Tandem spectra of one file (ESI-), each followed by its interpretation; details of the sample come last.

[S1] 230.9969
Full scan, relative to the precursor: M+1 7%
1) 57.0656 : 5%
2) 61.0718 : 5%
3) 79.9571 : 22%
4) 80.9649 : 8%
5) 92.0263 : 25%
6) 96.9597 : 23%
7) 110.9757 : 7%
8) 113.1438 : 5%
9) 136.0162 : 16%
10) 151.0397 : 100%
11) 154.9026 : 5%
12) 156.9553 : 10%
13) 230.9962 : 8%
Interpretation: Ion C8H7O6S-, likely [M-H]- of C8H8O6S; structure open. RT = 9.2 min Energy setting: 35.
Possible structures for C8H8O6S [M-H]- (probability): methyl-4-hydroxybenzoate O-sulfate, COC(=O)c1ccc(OS(=O)(=O)O)cc1: 27%; Vanillin-4-sulfate, COc1cc(C=O)ccc1OS(=O)(=O)O: 4%; COC(=O)c1cccc(OS(=O)(=O)O)c1 (in silico): 4%; not listed: 65%
Annotated peaks: 230.9962 = precursor; 151.0397 = C8H7O3- loss of SO3; 136.0162 = C7H4O3-•; 110.9757 = CH3O4S-; 96.9597 = HO4S-; 92.0263 = C6H4O-•; 80.9649 = HO3S-

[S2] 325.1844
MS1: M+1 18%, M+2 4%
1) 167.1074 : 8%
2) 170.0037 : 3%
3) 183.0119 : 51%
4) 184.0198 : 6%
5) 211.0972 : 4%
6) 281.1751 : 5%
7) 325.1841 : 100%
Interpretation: Ion C18H29O3S-, likely [M-H]- of C18H30O3S; structure open. Likely class: Benzene and substituted derivatives. RT = 9.1 min Energy setting: 35.
Possible structures for C18H30O3S [M-H]- (probability): 4-dodecan-2-ylbenzenesulfonic acid, CCCCCCCCCCC(C)c1ccc(S(=O)(=O)O)cc1: 24%; 4-dodecan-3-ylbenzenesulfonic acid, CCCCCCCCCC(CC)c1ccc(S(=O)(=O)O)cc1: 23%; Dodecylbenzenesulfonic acid, CCCCCCCCCCCCc1ccc(S(=O)(=O)O)cc1: 5%; not listed: 48%
Annotated peaks: 325.1841 = precursor; 184.0198 = C8H8O3S-•; 183.0119 = C8H7O3S-; 167.1074 = C10H15O2-

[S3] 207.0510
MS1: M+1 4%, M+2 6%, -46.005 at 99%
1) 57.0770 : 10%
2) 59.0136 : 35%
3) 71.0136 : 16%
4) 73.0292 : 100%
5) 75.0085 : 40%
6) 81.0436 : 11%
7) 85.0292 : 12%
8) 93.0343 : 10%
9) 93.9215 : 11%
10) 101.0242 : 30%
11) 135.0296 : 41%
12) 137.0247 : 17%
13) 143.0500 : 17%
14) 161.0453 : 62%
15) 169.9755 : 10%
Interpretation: The ion is C7H11O7-. RT = 8.8 min Energy setting: 35.
Annotated peaks: 161.0453 = C6H9O5- loss of CH2O2; 135.0296 = C4H7O5- loss of C3H4O2; 101.0242 = C4H5O3-; 93.0343 = C6H5O-; 85.0292 = C4H5O2-; 75.0085 = C2H3O3-; 73.0292 = C3H5O2-; 71.0136 = C3H3O2-; 59.0136 = C2H3O2-

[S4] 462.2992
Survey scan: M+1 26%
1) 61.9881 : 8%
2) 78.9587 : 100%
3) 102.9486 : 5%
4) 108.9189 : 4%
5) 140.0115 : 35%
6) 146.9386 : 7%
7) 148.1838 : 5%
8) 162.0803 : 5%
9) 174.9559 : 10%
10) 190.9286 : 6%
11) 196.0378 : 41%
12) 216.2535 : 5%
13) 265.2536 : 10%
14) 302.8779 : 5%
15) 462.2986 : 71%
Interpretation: Ion C23H45NO6P-, likely [M-H]- of C23H46NO6P; structure open. Likely class: Glycerophospholipids. RT = 9.1 min Energy setting: 35.
Annotated peaks: 462.2986 = precursor; 265.2536 = C18H33O-; 196.0378 = C5H11NO5P-; 140.0115 = C2H7NO4P-; 78.9587 = O3P-

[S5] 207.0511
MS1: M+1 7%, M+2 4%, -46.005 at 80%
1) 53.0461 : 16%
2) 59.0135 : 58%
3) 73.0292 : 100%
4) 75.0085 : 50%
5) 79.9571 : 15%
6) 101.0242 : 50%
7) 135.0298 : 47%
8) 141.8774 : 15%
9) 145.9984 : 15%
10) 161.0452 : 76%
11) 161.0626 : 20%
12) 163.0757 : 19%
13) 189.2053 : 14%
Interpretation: The ion is C7H11O7-. RT = 9.1 min Energy setting: 35.
Annotated peaks: 161.0452 = C6H9O5- loss of CH2O2; 135.0298 = C4H7O5- loss of C3H4O2; 101.0242 = C4H5O3-; 75.0085 = C2H3O3-; 73.0292 = C3H5O2-; 59.0135 = C2H3O2-

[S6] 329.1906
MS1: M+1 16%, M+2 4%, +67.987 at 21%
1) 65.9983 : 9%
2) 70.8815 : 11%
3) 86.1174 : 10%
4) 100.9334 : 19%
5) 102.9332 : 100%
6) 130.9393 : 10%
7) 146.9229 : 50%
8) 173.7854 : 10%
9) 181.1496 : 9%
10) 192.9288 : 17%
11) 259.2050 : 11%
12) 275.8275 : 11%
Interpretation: No confident match or formula. RT = 9.0 min Energy setting: 35.

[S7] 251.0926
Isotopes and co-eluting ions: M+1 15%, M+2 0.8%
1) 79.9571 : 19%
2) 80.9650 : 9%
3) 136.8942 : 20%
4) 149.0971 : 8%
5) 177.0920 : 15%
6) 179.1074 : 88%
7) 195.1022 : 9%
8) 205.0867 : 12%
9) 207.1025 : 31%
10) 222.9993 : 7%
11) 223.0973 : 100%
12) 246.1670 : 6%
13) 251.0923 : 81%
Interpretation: The ion is C13H15O5-. RT = 9.1 min Energy setting: 35.
Annotated peaks: 251.0923 = precursor; 223.0973 = C12H15O4- loss of CO; 207.1025 = C12H15O3- loss of CO2; 205.0867 = C12H13O3- loss of CH2O2; 195.1022 = C11H15O3- loss of C2O2; 179.1074 = C11H15O2- loss of C2O3; 177.0920 = C11H13O2- loss of C2H2O3; 149.0971 = C10H13O-

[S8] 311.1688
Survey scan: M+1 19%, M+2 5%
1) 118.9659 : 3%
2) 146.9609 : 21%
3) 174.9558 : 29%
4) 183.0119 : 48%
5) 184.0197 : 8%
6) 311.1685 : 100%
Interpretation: Ion C17H27O3S-, likely [M-H]- of C17H28O3S; structure open. Likely class: Benzene and substituted derivatives. RT = 9.2 min Energy setting: 35.
Possible structures for C17H28O3S [M-H]- (probability): 4-undecan-3-ylbenzenesulfonic acid, CCCCCCCCC(CC)c1ccc(S(=O)(=O)O)cc1: 12%; 4-undecan-6-ylbenzenesulfonic acid, CCCCCC(CCCCC)c1ccc(S(=O)(=O)O)cc1: 11%; 4-undecan-2-ylbenzenesulfonic acid, CCCCCCCCCC(C)c1ccc(S(=O)(=O)O)cc1: 6%; C11-LAS, CCCCCCC(CCCC)c1ccc(S(=O)(=O)O)cc1: 5%; not listed: 66%
Annotated peaks: 311.1685 = precursor; 184.0197 = C8H8O3S-•; 183.0119 = C8H7O3S-

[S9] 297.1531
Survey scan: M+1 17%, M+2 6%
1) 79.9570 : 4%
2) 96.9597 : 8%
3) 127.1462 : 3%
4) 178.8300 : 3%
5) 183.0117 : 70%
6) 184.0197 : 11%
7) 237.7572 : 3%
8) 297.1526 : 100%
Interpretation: Ion C16H25O3S-, likely [M-H]- of C16H26O3S; structure open. Likely class: Benzene and substituted derivatives. RT = 8.9 min Energy setting: 35.
Possible structures for C16H26O3S [M-H]- (probability): 4-decan-3-ylbenzenesulfonic acid, CCCCCCCC(CC)c1ccc(S(=O)(=O)O)cc1: 18%; 4-decan-2-ylbenzenesulfonic acid, CCCCCCCCC(C)c1ccc(S(=O)(=O)O)cc1: 7%; 4-decylbenzenesulfonic acid, CCCCCCCCCCc1ccc(S(=O)(=O)O)cc1: 5%; 4-decan-5-ylbenzenesulfonic acid, CCCCCC(CCCC)c1ccc(S(=O)(=O)O)cc1: 4%; C10-LAS, CCCCCCC(CCC)c1ccc(S(=O)(=O)O)cc1: 4%; not listed: 62%
Annotated peaks: 297.1526 = precursor; 184.0197 = C8H8O3S-•; 183.0117 = C8H7O3S-

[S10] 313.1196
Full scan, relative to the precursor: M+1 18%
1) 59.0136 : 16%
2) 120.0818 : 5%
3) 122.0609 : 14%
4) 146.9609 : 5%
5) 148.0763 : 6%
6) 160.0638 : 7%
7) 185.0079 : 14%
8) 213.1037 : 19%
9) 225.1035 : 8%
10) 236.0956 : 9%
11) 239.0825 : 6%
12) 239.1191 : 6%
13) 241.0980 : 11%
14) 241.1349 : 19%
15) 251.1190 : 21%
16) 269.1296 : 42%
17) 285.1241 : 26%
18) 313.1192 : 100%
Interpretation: The ion is C17H17N2O4-. RT = 9.2 min Energy setting: 35.
Annotated peaks: 313.1192 = precursor; 285.1241 = C16H17N2O3- loss of CO; 269.1296 = C16H17N2O2- loss of CO2; 251.1190 = C16H15N2O- loss of CH2O3; 241.1349 = C15H17N2O- loss of C2O3; 241.0980 = C14H13N2O2- loss of C3H4O2; 239.1191 = C15H15N2O- loss of C2H2O3; 239.0825 = C14H11N2O2- loss of C3H6O2; 236.0956 = C15H12N2O-•; 225.1035 = C14H13N2O- loss of C3H4O3; 213.1037 = C13H13N2O-; 160.0638 = C9H8N2O-•; 148.0763 = C9H10NO-; 122.0609 = C7H8NO-; 120.0818 = C8H10N-; 59.0136 = C2H3O2-

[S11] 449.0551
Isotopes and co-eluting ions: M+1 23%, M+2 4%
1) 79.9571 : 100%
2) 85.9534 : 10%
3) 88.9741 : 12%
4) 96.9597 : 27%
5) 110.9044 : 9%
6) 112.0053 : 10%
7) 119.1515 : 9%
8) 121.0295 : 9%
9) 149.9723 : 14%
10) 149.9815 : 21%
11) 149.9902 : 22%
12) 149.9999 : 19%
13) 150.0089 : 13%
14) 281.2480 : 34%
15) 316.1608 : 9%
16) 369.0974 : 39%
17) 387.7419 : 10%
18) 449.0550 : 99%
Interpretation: Unassigned. RT = 9.3 min Energy setting: 35.

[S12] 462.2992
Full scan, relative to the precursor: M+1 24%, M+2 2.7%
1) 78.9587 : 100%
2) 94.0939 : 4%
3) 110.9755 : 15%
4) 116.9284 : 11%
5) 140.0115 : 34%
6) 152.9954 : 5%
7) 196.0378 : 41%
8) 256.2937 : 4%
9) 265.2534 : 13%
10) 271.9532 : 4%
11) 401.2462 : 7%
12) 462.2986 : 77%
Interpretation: Ion C23H45NO6P-, likely [M-H]- of C23H46NO6P; structure open. Likely class: Glycerophospholipids. RT = 9.4 min Energy setting: 35.
Annotated peaks: 462.2986 = precursor; 401.2462 = C21H38O5P- loss of C2H7NO; 265.2534 = C18H33O-; 196.0378 = C5H11NO5P-; 152.9954 = C3H6O5P-; 140.0115 = C2H7NO4P-; 78.9587 = O3P-

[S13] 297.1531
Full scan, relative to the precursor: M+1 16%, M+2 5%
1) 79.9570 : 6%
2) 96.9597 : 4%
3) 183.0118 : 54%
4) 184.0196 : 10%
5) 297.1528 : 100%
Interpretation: Ion C16H25O3S-, likely [M-H]- of C16H26O3S; structure open. Likely class: Benzene and substituted derivatives. RT = 9.1 min Energy setting: 35.
Possible structures for C16H26O3S [M-H]- (probability): 4-decan-3-ylbenzenesulfonic acid, CCCCCCCC(CC)c1ccc(S(=O)(=O)O)cc1: 18%; 4-decan-2-ylbenzenesulfonic acid, CCCCCCCCC(C)c1ccc(S(=O)(=O)O)cc1: 7%; 4-decylbenzenesulfonic acid, CCCCCCCCCCc1ccc(S(=O)(=O)O)cc1: 5%; 4-decan-5-ylbenzenesulfonic acid, CCCCCC(CCCC)c1ccc(S(=O)(=O)O)cc1: 4%; C10-LAS, CCCCCCC(CCC)c1ccc(S(=O)(=O)O)cc1: 4%; not listed: 62%
Annotated peaks: 297.1528 = precursor; 184.0196 = C8H8O3S-•; 183.0118 = C8H7O3S-

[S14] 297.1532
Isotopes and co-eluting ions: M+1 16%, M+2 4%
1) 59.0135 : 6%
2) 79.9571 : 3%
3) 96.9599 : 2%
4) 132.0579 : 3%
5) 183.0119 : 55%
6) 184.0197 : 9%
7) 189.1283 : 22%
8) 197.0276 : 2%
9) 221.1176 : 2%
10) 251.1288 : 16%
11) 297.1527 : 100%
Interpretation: Ion C16H25O3S-, likely [M-H]- of C16H26O3S; structure open. Likely class: Benzene and substituted derivatives. RT = 9.3 min Energy setting: 35.
Possible structures for C16H26O3S [M-H]- (probability): 4-decan-3-ylbenzenesulfonic acid, CCCCCCCC(CC)c1ccc(S(=O)(=O)O)cc1: 4%; C10-LAS, CCCCCCC(CCC)c1ccc(S(=O)(=O)O)cc1: 4%; 4-decan-2-ylbenzenesulfonic acid, CCCCCCCCC(C)c1ccc(S(=O)(=O)O)cc1: 3%; not listed: 89%
Annotated peaks: 297.1527 = precursor; 221.1176 = C13H17O3- loss of C3H8S; 197.0276 = C9H9O3S-; 189.1283 = C13H17O-; 184.0197 = C8H8O3S-•; 183.0119 = C8H7O3S-; 59.0135 = C2H3O2-

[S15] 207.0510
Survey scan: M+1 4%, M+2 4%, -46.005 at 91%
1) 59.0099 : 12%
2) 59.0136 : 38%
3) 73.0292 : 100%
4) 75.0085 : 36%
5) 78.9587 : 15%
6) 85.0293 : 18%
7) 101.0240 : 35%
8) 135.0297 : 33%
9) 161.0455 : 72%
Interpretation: The ion is C7H11O7-. RT = 8.9 min Energy setting: 35.
Annotated peaks: 161.0455 = C6H9O5- loss of CH2O2; 135.0297 = C4H7O5- loss of C3H4O2; 101.0240 = C4H5O3-; 85.0293 = C4H5O2-; 75.0085 = C2H3O3-; 73.0292 = C3H5O2-; 59.0136 = C2H3O2-

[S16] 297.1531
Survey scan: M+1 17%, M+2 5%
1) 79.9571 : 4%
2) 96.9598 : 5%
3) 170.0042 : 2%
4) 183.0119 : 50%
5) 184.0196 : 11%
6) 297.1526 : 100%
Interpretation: Ion C16H25O3S-, likely [M-H]- of C16H26O3S; structure open. Likely class: Benzene and substituted derivatives. RT = 9.2 min Energy setting: 35.
Possible structures for C16H26O3S [M-H]- (probability): 4-decan-3-ylbenzenesulfonic acid, CCCCCCCC(CC)c1ccc(S(=O)(=O)O)cc1: 19%; 4-decan-2-ylbenzenesulfonic acid, CCCCCCCCC(C)c1ccc(S(=O)(=O)O)cc1: 7%; 4-decylbenzenesulfonic acid, CCCCCCCCCCc1ccc(S(=O)(=O)O)cc1: 5%; 4-decan-5-ylbenzenesulfonic acid, CCCCCC(CCCC)c1ccc(S(=O)(=O)O)cc1: 4%; C10-LAS, CCCCCCC(CCC)c1ccc(S(=O)(=O)O)cc1: 4%; not listed: 61%
Annotated peaks: 297.1526 = precursor; 184.0196 = C8H8O3S-•; 183.0119 = C8H7O3S-

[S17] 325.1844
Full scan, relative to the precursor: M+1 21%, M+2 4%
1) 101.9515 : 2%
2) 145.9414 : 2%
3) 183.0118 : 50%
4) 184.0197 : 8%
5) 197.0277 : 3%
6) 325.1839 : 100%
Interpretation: Ion C18H29O3S-, likely [M-H]- of C18H30O3S; structure open. Likely class: Benzene and substituted derivatives. RT = 8.9 min Energy setting: 35.
Possible structures for C18H30O3S [M-H]- (probability): 4-dodecan-2-ylbenzenesulfonic acid, CCCCCCCCCCC(C)c1ccc(S(=O)(=O)O)cc1: 24%; 4-dodecan-3-ylbenzenesulfonic acid, CCCCCCCCCC(CC)c1ccc(S(=O)(=O)O)cc1: 23%; Dodecylbenzenesulfonic acid, CCCCCCCCCCCCc1ccc(S(=O)(=O)O)cc1: 5%; not listed: 48%
Annotated peaks: 325.1839 = precursor; 197.0277 = C9H9O3S-; 184.0197 = C8H8O3S-•; 183.0118 = C8H7O3S-

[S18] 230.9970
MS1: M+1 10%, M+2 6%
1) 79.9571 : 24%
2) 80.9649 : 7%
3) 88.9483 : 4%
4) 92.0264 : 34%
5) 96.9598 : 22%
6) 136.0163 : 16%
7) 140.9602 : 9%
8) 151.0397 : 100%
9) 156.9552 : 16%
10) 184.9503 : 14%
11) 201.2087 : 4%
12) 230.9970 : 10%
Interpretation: Ion C8H7O6S-, likely [M-H]- of C8H8O6S; structure open. RT = 9.0 min Energy setting: 35.
Possible structures for C8H8O6S [M-H]- (probability): methyl-4-hydroxybenzoate O-sulfate, COC(=O)c1ccc(OS(=O)(=O)O)cc1: 27%; Vanillin-4-sulfate, COc1cc(C=O)ccc1OS(=O)(=O)O: 4%; COC(=O)c1cccc(OS(=O)(=O)O)c1 (in silico): 4%; not listed: 65%
Annotated peaks: 230.9970 = precursor; 151.0397 = C8H7O3- loss of SO3; 136.0163 = C7H4O3-•; 96.9598 = HO4S-; 92.0264 = C6H4O-•; 80.9649 = HO3S-

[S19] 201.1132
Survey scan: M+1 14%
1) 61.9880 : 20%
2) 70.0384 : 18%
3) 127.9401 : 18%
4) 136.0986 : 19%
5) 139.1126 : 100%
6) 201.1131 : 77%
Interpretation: The ion is C10H17O4-. RT = 8.9 min Energy setting: 35.
Annotated peaks: 201.1131 = precursor; 139.1126 = C9H15O- loss of CH2O3

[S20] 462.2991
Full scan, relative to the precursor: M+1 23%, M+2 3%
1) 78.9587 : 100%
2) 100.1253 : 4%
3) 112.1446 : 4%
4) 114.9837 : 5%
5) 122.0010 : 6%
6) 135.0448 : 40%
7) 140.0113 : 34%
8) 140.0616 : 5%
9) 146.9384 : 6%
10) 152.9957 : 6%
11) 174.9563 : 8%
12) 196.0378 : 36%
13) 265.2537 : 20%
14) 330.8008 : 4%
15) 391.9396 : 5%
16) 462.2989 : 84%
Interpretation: Ion C23H45NO6P-, likely [M-H]- of C23H46NO6P; structure open. Likely class: Glycerophospholipids. RT = 9.2 min Energy setting: 35.
Annotated peaks: 462.2989 = precursor; 265.2537 = C18H33O-; 196.0378 = C5H11NO5P-; 152.9957 = C3H6O5P-; 140.0113 = C2H7NO4P-; 135.0448 = C8H7O2-; 122.0010 = C2H5NO3P-; 78.9587 = O3P-

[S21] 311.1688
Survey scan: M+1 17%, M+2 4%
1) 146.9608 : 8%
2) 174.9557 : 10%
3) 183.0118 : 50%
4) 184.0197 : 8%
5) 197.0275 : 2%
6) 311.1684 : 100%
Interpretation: Ion C17H27O3S-, likely [M-H]- of C17H28O3S; structure open. Likely class: Benzene and substituted derivatives. RT = 9.4 min Energy setting: 35.
Possible structures for C17H28O3S [M-H]- (probability): 4-undecan-3-ylbenzenesulfonic acid, CCCCCCCCC(CC)c1ccc(S(=O)(=O)O)cc1: 12%; 4-undecan-6-ylbenzenesulfonic acid, CCCCCC(CCCCC)c1ccc(S(=O)(=O)O)cc1: 11%; 4-undecan-2-ylbenzenesulfonic acid, CCCCCCCCCC(C)c1ccc(S(=O)(=O)O)cc1: 6%; C11-LAS, CCCCCCC(CCCC)c1ccc(S(=O)(=O)O)cc1: 5%; not listed: 66%
Annotated peaks: 311.1684 = precursor; 197.0275 = C9H9O3S-; 184.0197 = C8H8O3S-•; 183.0118 = C8H7O3S-

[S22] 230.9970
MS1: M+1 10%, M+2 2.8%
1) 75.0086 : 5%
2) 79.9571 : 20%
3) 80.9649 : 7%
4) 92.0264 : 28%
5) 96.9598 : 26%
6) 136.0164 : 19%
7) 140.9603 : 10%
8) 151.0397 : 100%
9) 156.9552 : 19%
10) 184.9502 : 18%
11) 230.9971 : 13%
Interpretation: Ion C8H7O6S-, likely [M-H]- of C8H8O6S; structure open. RT = 8.9 min Energy setting: 35.
Possible structures for C8H8O6S [M-H]- (probability): methyl-4-hydroxybenzoate O-sulfate, COC(=O)c1ccc(OS(=O)(=O)O)cc1: 27%; Vanillin-4-sulfate, COc1cc(C=O)ccc1OS(=O)(=O)O: 4%; COC(=O)c1cccc(OS(=O)(=O)O)c1 (in silico): 4%; not listed: 65%
Annotated peaks: 230.9971 = precursor; 151.0397 = C8H7O3- loss of SO3; 136.0164 = C7H4O3-•; 96.9598 = HO4S-; 92.0264 = C6H4O-•; 80.9649 = HO3S-; 75.0086 = C2H3O3-

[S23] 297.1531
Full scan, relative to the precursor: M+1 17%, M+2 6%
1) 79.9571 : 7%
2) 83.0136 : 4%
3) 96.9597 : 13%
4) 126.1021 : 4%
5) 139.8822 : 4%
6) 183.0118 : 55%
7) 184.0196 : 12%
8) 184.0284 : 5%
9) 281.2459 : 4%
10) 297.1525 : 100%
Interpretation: Ion C16H25O3S-, likely [M-H]- of C16H26O3S; structure open. Likely class: Benzene and substituted derivatives. RT = 8.8 min Energy setting: 35.
Possible structures for C16H26O3S [M-H]- (probability): 4-decan-3-ylbenzenesulfonic acid, CCCCCCCC(CC)c1ccc(S(=O)(=O)O)cc1: 18%; 4-decan-2-ylbenzenesulfonic acid, CCCCCCCCC(C)c1ccc(S(=O)(=O)O)cc1: 7%; 4-decylbenzenesulfonic acid, CCCCCCCCCCc1ccc(S(=O)(=O)O)cc1: 5%; 4-decan-5-ylbenzenesulfonic acid, CCCCCC(CCCC)c1ccc(S(=O)(=O)O)cc1: 4%; C10-LAS, CCCCCCC(CCC)c1ccc(S(=O)(=O)O)cc1: 4%; not listed: 62%
Annotated peaks: 297.1525 = precursor; 184.0196 = C8H8O3S-•; 183.0118 = C8H7O3S-; 83.0136 = C4H3O2-

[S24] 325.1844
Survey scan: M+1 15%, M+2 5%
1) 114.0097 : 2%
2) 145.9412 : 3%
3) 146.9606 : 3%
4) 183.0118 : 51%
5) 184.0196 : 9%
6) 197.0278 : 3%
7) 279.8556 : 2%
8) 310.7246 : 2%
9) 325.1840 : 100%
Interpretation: Ion C18H29O3S-, likely [M-H]- of C18H30O3S; structure open. Likely class: Benzene and substituted derivatives. RT = 8.8 min Energy setting: 35.
Possible structures for C18H30O3S [M-H]- (probability): 4-dodecan-2-ylbenzenesulfonic acid, CCCCCCCCCCC(C)c1ccc(S(=O)(=O)O)cc1: 24%; 4-dodecan-3-ylbenzenesulfonic acid, CCCCCCCCCC(CC)c1ccc(S(=O)(=O)O)cc1: 23%; Dodecylbenzenesulfonic acid, CCCCCCCCCCCCc1ccc(S(=O)(=O)O)cc1: 5%; not listed: 48%
Annotated peaks: 325.1840 = precursor; 197.0278 = C9H9O3S-; 184.0196 = C8H8O3S-•; 183.0118 = C8H7O3S-

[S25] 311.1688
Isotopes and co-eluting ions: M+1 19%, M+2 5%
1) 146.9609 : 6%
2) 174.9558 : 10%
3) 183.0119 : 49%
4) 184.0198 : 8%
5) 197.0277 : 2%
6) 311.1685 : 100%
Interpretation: Ion C17H27O3S-, likely [M-H]- of C17H28O3S; structure open. Likely class: Benzene and substituted derivatives. RT = 9.3 min Energy setting: 35.
Possible structures for C17H28O3S [M-H]- (probability): 4-undecan-3-ylbenzenesulfonic acid, CCCCCCCCC(CC)c1ccc(S(=O)(=O)O)cc1: 12%; 4-undecan-6-ylbenzenesulfonic acid, CCCCCC(CCCCC)c1ccc(S(=O)(=O)O)cc1: 11%; 4-undecan-2-ylbenzenesulfonic acid, CCCCCCCCCC(C)c1ccc(S(=O)(=O)O)cc1: 6%; C11-LAS, CCCCCCC(CCCC)c1ccc(S(=O)(=O)O)cc1: 5%; not listed: 66%
Annotated peaks: 311.1685 = precursor; 197.0277 = C9H9O3S-; 184.0198 = C8H8O3S-•; 183.0119 = C8H7O3S-

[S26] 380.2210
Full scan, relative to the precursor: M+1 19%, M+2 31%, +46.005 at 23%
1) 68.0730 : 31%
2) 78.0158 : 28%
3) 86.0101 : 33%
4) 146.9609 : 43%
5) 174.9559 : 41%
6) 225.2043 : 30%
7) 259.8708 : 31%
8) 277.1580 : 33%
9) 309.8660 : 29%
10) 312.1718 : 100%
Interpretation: Unassigned. RT = 9.3 min Energy setting: 35.

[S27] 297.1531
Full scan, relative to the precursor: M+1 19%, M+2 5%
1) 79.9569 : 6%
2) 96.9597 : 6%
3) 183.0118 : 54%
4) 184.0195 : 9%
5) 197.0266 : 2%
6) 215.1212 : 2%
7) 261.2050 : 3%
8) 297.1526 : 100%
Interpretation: Ion C16H25O3S-, likely [M-H]- of C16H26O3S; structure open. Likely class: Benzene and substituted derivatives. RT = 9.0 min Energy setting: 35.
Possible structures for C16H26O3S [M-H]- (probability): 4-decan-3-ylbenzenesulfonic acid, CCCCCCCC(CC)c1ccc(S(=O)(=O)O)cc1: 18%; 4-decan-2-ylbenzenesulfonic acid, CCCCCCCCC(C)c1ccc(S(=O)(=O)O)cc1: 7%; 4-decylbenzenesulfonic acid, CCCCCCCCCCc1ccc(S(=O)(=O)O)cc1: 5%; 4-decan-5-ylbenzenesulfonic acid, CCCCCC(CCCC)c1ccc(S(=O)(=O)O)cc1: 4%; C10-LAS, CCCCCCC(CCC)c1ccc(S(=O)(=O)O)cc1: 4%; not listed: 62%
Annotated peaks: 297.1526 = precursor; 197.0266 = C9H9O3S-; 184.0195 = C8H8O3S-•; 183.0118 = C8H7O3S-

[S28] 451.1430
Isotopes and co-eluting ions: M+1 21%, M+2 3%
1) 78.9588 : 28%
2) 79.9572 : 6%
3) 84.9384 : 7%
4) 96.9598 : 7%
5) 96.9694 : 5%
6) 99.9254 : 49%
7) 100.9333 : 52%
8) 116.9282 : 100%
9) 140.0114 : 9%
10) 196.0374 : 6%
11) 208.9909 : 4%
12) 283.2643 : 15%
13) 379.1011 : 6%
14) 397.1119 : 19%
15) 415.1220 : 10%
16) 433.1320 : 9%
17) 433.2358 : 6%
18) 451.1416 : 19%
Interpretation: Unassigned. RT = 9.4 min Energy setting: 35.

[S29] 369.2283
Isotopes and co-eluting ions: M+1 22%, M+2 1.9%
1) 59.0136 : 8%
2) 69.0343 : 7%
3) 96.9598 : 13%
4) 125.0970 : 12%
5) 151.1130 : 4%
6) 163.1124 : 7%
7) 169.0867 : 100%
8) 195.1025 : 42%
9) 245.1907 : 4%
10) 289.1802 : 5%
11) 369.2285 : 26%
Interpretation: Level 2: TXB2 | C20H34O6 | [M-H]- | CCCCCC(O)C=CC1OC(O)CC(O)C1CC=CCCCC(=O)O. Compound class: Fatty Acyls. RT = 9.4 min Energy setting: 35.
Annotated peaks: 369.2285 = precursor; 289.1802 = C18H25O3- loss of C2H8O3; 195.1025 = C11H15O3-; 169.0867 = C9H13O3-; 151.1130 = C10H15O-; 125.0970 = C8H13O-; 69.0343 = C4H5O-; 59.0136 = C2H3O2- acetate or sugar cross-ring ion

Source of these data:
Sample origin: Homo sapiens
MS platform: Thermo Fusion Tribrid Orbitrap
Clinical group: ulcerative colitis
Material: colon biopsy
Treatment: before FMT-AID
This injection: chromatography: Reversed phase; ACQUITY UPLC CSH C18 (100 x 1 mm, 1.7 um); factor: Pre-FMT; sample source: Biopsy
Title: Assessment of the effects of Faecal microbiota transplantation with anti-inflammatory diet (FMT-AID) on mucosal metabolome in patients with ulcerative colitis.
